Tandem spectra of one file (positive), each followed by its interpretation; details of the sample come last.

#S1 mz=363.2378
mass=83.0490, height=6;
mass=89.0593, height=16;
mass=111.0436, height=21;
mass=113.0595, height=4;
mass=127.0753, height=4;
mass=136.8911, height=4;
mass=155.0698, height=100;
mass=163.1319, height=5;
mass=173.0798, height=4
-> C18H35O7+; most likely C18H34O7 as [M+H]+. No structure assigned. Retention time: 14.8 min.
Annotated peaks: 83.0490: C5H7O+; 89.0593: C4H9O2+; 111.0436: C6H7O2+; 127.0753: C7H11O2+; 155.0698: C8H11O3+; 163.1319: C8H19O3+
Structure candidates for C18H34O7 [M+H]+, most likely first: 0.07 6-[2-(2,2-dibutoxyethoxy)ethoxy]-6-oxohexanoic acid, CCCCOC(COCCOC(=O)CCCCC(=O)O)OCCCC; 0.06 CCCCOCCOC(=O)CCCCC(=O)OCCOCCC(C)O (in silico); 0.06 6-[2-(1,2-dibutoxyethoxy)ethoxy]-6-oxohexanoic acid, CCCCOCC(OCCCC)OCCOC(=O)CCCCC(=O)O; 0.03 CCCCOCCOC(=O)CCCCC(=O)OCCOCCCCO (in silico); 0.03 6-[2-[2-(2-hexoxyethoxy)ethoxy]ethoxy]-6-oxohexanoic acid, CCCCCCOCCOCCOCCOC(=O)CCCCC(=O)O; 0.75 other

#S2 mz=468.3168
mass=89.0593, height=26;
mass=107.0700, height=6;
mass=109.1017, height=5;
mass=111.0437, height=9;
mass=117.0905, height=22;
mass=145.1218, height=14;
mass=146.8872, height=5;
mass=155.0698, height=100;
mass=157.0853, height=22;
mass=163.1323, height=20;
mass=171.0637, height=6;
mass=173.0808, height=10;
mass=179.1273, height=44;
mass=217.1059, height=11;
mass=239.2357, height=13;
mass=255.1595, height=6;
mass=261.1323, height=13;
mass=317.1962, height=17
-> C22H46NO9+; most likely C22H42O9 as [M+NH4]+. No structure assigned. Retention time: 14.6 min.
Annotated peaks: 89.0593: C4H9O2+; 107.0700: C4H11O3+; 109.1017: C8H13+; 111.0437: C6H7O2+; 117.0905: C6H13O2+; 145.1218: C8H17O2+; 155.0698: C8H11O3+; 157.0853: C8H13O3+; 163.1323: C8H19O3+; 171.0637: C8H11O4+; 173.0808: C8H13O4+; 179.1273: C8H19O4+; 217.1059: C10H17O5+; 239.2357: C16H31O+
Structure candidates for C22H42O9 [M+NH4]+, most likely first: 0.12 CCCCOCCOCCOC(=O)CCCCC(=O)OCCOCCOCCOCC (in silico); 0.03 CCCCOCCOCCOC(=O)CCCCC(=O)OCCOCCOCCCCO (in silico); 0.85 other

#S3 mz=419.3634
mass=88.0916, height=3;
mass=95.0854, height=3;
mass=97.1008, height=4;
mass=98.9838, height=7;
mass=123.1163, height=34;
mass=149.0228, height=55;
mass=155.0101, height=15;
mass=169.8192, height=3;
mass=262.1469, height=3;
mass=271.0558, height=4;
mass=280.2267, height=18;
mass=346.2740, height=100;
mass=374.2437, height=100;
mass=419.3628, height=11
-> Unknown. Retention time: 14.6 min.

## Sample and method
Source: Sorghum bicolor
Acquired on: Orbitrap Fusion
Preparation in this study: Roots ground under dry ice, methanol-chloroform-water extraction, polar phase concentrated 5x; Acquity HSS T3 UPLC, water/acetonitrile with formic acid, Orbitrap Fusion, positive ESI, data-dependent HCD MS2.
Method: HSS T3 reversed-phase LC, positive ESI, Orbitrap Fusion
Material: root
Strain: accession PI29
Study: Sorghum Root Metabolomics
Keywords: Sorghum, root, plant
